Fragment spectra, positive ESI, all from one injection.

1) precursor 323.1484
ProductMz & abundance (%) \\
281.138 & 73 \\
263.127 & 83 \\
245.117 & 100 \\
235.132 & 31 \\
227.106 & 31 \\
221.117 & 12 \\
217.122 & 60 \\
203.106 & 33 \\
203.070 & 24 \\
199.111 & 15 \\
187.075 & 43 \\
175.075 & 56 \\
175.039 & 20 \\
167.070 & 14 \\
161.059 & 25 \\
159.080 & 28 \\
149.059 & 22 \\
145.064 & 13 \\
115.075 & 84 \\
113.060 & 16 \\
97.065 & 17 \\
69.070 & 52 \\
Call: C17H23O6+; most likely C17H22O6 as [M+H]+. No structure assigned. Confidence 0.98. RT = 4.8 min

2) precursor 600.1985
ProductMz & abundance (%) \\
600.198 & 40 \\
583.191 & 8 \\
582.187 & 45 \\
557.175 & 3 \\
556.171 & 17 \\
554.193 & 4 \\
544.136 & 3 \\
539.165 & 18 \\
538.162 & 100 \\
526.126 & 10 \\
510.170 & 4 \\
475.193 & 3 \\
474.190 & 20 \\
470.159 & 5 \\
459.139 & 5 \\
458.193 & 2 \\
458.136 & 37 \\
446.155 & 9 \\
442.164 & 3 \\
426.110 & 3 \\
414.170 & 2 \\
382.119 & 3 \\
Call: C30H27FN7O6+ fits the precursor and fragments; [M+H]+ of C30H26FN7O6. Structure not assigned. RT = 4.8 min

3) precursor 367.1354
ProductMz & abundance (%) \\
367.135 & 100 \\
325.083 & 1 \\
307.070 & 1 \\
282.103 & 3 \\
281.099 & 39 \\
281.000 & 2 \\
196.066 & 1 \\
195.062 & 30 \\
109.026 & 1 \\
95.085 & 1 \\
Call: The ion is C16H24NaO8+. Confidence 0.97. RT = 4.8 min

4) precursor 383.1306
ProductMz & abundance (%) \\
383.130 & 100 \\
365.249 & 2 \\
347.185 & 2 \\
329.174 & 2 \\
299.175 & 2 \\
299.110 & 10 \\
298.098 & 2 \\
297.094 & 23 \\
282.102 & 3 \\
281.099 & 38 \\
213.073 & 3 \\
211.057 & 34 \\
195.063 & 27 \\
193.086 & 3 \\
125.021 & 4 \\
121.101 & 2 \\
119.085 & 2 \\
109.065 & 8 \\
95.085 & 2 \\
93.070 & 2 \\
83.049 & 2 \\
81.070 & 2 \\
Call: C16H24NaO9+; most likely C16H24O9 as [M+Na]+. No structure assigned. Confidence 1.00. RT = 4.1 min

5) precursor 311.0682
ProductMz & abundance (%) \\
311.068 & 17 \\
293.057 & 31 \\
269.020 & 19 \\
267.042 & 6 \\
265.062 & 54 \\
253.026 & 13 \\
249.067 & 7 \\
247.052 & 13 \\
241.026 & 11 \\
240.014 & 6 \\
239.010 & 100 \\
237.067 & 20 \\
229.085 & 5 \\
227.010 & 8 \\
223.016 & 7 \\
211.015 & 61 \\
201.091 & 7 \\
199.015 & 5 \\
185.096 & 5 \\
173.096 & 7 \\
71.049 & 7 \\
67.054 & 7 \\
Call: Level 3: related to the [M+H-H2O]+ ion of 3-(2,4-dihydroxypentyl)-8-hydroxy-6-methoxyisochromen-1-one, COc1cc(O)c2c(=O)oc(CC(O)CC(C)O)cc2c1, with +Cl -H (+33.9610 Da). That gives C15H16ClO5+. Most simply a chlorinated form, position undetermined. The formula is firmer than the structure. RT = 4.4 min

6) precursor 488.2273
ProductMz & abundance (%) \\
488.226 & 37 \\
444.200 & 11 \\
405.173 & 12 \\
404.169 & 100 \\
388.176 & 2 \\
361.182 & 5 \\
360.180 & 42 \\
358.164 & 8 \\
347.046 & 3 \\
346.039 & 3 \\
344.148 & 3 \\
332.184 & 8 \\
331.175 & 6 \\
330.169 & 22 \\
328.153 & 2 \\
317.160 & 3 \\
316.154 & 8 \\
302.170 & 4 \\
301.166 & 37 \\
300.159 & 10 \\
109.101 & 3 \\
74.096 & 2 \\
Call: Best formula C26H33NO8 as [M+H]+; not identified further. RT = 4.6 min

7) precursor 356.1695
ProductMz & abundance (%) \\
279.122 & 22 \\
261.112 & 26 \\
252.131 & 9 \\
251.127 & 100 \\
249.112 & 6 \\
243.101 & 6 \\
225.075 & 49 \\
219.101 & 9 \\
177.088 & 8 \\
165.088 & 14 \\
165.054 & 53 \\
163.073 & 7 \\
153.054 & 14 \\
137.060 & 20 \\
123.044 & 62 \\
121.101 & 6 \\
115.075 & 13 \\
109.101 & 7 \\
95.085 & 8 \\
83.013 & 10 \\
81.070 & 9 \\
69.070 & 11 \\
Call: C17H26NO7+; most likely C17H22O7 as [M+NH4]+. No structure assigned. Confidence 0.99. RT = 4.2 min

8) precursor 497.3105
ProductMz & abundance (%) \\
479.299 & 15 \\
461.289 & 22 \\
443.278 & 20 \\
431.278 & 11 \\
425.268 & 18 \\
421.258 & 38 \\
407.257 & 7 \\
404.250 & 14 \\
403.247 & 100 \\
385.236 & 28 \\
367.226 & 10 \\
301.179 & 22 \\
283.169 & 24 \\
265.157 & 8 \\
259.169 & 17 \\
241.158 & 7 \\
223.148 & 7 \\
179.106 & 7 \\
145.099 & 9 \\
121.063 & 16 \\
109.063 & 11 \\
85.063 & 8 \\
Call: The ion is C27H45O8+. Confidence 0.99. RT = 4.4 min

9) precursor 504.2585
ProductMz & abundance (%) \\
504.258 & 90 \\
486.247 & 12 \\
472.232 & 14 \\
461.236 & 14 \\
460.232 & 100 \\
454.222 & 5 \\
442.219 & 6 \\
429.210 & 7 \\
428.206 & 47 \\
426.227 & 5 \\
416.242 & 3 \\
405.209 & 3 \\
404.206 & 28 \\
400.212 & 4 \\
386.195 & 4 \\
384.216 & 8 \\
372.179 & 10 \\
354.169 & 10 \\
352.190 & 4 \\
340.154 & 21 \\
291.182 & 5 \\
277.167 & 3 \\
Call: Tentative composition C27H38NO8+. This ion alone may not settle the call. Confidence 0.58. RT = 4.8 min

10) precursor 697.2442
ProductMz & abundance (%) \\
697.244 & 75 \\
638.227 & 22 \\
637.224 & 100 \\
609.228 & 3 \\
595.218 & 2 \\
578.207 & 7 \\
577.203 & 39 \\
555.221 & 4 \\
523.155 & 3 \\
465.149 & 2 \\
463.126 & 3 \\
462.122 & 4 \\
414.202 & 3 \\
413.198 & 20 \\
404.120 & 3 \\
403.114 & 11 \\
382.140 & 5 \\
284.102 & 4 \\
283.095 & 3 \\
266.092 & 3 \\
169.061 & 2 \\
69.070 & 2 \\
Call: C34H42NaO14+; most likely C34H42O14 as [M+Na]+. No structure assigned. Confidence 0.94. RT = 4.4 min

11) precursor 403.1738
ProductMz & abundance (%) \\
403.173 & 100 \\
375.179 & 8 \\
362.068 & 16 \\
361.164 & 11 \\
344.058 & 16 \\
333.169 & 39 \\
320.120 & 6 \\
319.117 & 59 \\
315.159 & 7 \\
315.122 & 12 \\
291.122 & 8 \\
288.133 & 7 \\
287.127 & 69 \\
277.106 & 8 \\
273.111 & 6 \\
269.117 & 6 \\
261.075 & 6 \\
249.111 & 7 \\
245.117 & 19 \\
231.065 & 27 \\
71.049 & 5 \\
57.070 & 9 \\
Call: C22H27O7+; most likely C22H26O7 as [M+H]+. No structure assigned. Confidence 0.98. RT = 4.6 min

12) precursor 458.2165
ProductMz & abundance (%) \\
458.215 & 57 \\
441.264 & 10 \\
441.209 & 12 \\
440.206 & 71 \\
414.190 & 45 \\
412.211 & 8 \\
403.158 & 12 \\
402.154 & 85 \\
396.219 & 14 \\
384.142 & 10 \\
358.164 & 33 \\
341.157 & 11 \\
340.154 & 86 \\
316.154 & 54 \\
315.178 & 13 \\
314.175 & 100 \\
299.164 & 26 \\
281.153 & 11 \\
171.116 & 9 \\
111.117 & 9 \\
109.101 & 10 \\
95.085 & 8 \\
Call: The ion is C25H32NO7+. Confidence 0.95. RT = 4.7 min

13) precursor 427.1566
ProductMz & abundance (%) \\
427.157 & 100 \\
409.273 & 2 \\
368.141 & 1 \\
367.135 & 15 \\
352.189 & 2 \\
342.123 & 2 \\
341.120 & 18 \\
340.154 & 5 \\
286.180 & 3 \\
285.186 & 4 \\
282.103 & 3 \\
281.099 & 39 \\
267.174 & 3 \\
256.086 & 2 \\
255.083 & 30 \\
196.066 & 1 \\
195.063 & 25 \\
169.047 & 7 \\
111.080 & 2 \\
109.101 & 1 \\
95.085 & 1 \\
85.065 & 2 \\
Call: C18H28NaO10+; most likely C18H28O10 as [M+Na]+. No structure assigned. Class: Carboxylic acids and derivatives. Confidence 0.99. RT = 4.7 min.
Ranked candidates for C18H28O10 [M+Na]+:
  CC(=O)OC(C)CC(=O)OC(C)CC(=O)OC(C)CC(=O)OC(C)CC(=O)O (in silico): 0.15
  none of these: 0.85

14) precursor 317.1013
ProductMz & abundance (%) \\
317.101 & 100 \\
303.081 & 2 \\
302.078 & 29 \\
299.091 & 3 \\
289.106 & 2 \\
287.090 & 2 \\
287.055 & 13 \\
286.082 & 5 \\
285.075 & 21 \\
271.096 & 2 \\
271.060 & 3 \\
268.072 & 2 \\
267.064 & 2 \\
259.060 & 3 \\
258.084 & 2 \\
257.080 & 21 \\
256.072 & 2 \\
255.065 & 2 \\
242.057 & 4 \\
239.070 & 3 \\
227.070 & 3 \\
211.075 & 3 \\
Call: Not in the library, but it fragments like 3,4,6-trimethoxyphenanthrene-2,7-diol (COc1cc2c(ccc3cc(O)c(OC)c(OC)c32)cc1O) offset by +15.9949 = +O. Ion C17H17O6+, neutral C17H16O6. The link is tentative. RT = 4.2 min

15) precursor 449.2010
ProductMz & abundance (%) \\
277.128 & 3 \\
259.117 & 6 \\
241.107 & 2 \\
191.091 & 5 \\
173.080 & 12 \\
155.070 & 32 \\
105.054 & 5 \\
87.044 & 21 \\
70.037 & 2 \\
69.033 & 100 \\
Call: The ion is C20H33O11+. Class: Carboxylic acids and derivatives. Confidence 1.00. RT = 4.5 min

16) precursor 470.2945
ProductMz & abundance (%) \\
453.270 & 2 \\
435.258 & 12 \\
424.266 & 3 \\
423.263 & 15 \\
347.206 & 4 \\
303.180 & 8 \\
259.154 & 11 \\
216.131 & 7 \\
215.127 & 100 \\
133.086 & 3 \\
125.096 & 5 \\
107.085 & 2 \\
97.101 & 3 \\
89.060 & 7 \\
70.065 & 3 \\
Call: C21H44NO10+; most likely C21H40O10 as [M+NH4]+. No structure assigned. Confidence 0.93. RT = 4.2 min.
Ranked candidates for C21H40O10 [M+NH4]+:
  O=C(O)CCCCCCCC(=O)OCCOCCOCCOCCOCCOCCO (in silico): 0.19
  none of these: 0.81

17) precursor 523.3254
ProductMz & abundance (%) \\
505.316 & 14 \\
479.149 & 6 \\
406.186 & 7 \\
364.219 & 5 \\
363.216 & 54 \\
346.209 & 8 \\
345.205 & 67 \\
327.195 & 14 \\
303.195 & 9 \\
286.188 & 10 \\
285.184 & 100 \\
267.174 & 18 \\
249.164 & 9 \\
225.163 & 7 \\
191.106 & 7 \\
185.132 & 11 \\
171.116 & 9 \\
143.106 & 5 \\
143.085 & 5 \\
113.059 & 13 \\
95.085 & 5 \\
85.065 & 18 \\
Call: C29H47O8+; most likely C29H46O8 as [M+H]+. No structure assigned. Confidence 0.98. RT = 4.5 min

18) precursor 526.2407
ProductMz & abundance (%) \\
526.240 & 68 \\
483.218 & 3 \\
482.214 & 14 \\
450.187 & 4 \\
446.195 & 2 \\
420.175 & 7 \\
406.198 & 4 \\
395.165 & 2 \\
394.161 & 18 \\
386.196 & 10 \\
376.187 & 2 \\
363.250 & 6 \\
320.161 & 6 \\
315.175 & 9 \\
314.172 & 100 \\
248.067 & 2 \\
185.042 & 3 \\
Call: C27H37NNaO8+; most likely C27H37NO8 as [M+Na]+. No structure assigned. Confidence 0.94. RT = 4.7 min

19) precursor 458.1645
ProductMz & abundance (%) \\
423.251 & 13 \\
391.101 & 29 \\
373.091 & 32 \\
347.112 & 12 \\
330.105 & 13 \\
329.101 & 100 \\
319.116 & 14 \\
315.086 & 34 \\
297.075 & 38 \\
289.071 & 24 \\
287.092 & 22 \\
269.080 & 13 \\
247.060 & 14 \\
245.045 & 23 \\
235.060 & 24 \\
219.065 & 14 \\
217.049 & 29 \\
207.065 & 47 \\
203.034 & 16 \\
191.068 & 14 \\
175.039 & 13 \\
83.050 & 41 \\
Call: C20H28NO11+; most likely C20H24O11 as [M+NH4]+. No structure assigned. Confidence 0.98. RT = 4.3 min

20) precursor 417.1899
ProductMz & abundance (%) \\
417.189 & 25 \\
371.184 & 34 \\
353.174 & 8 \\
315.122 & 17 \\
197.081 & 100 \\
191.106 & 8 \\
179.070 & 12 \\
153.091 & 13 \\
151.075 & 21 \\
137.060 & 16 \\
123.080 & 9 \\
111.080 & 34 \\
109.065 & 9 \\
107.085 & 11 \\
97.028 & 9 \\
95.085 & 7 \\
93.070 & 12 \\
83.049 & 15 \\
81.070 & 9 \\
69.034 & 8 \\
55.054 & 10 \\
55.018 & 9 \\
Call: C23H29O7+; most likely C23H28O7 as [M+H]+. No structure assigned. Confidence 0.83. RT = 4.4 min

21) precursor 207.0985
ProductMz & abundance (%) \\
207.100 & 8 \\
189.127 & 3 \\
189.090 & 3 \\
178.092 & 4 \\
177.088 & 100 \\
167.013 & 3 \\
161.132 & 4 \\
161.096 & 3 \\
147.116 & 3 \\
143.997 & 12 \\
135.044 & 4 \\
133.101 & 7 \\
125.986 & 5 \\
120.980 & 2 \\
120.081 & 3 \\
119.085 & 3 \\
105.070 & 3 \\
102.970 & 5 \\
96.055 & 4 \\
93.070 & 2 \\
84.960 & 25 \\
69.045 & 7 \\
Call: The ion is C8H11N6O+. May be an in-source fragment. Confidence 0.91. RT = 4.6 min

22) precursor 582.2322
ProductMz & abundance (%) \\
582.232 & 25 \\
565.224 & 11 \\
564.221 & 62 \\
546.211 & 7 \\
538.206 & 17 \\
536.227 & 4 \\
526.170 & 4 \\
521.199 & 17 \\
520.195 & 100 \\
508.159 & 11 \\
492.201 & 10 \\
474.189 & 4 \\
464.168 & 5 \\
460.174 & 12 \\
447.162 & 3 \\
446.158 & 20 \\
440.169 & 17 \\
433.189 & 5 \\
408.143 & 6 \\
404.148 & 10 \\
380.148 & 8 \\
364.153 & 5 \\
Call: Tentative composition C31H36NO10+. Confidence 0.65. RT = 4.1 min

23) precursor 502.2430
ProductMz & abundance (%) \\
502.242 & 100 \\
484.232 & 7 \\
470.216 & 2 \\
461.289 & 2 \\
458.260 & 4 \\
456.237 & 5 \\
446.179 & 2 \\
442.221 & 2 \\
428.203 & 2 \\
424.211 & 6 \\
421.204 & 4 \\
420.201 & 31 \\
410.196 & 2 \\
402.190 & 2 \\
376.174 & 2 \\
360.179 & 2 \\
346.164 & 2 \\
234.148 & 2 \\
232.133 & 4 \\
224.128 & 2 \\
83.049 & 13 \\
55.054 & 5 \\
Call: The ion is C27H36NO8+. Confidence 0.97. RT = 4.6 min

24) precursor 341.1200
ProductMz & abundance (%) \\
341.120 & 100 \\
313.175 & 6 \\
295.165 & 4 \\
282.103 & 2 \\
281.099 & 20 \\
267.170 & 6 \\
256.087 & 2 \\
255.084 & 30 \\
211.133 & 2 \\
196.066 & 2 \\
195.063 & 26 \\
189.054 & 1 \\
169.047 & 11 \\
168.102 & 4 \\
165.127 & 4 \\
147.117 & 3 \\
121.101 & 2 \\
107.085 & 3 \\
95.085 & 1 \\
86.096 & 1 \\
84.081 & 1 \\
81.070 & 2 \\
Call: C14H22NaO8+; most likely C14H22O8 as [M+Na]+. No structure assigned. Confidence 0.99. RT = 4.2 min.
Ranked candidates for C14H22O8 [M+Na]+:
  CC(=O)OC(C)CC(=O)OC(C)CC(=O)OC(C)CC(=O)O (in silico): 0.10
  none of these: 0.90

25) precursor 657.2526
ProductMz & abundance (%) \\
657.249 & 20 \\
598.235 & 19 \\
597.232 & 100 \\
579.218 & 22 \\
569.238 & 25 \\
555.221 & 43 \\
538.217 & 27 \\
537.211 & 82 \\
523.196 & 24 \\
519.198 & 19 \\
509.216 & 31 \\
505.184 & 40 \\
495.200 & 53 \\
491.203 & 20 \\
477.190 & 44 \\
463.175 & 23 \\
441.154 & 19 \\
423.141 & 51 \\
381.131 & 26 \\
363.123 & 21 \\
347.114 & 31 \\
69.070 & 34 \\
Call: C34H41O13+; most likely C34H40O13 as [M+H]+. No structure assigned. Confidence 0.95. RT = 4.4 min

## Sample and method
Source: Alternaria
Acquired on: Q Exactive
Sample: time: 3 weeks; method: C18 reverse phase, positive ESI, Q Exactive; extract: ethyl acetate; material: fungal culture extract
Project: Chemical and Genetic Fungal Diversity
Repository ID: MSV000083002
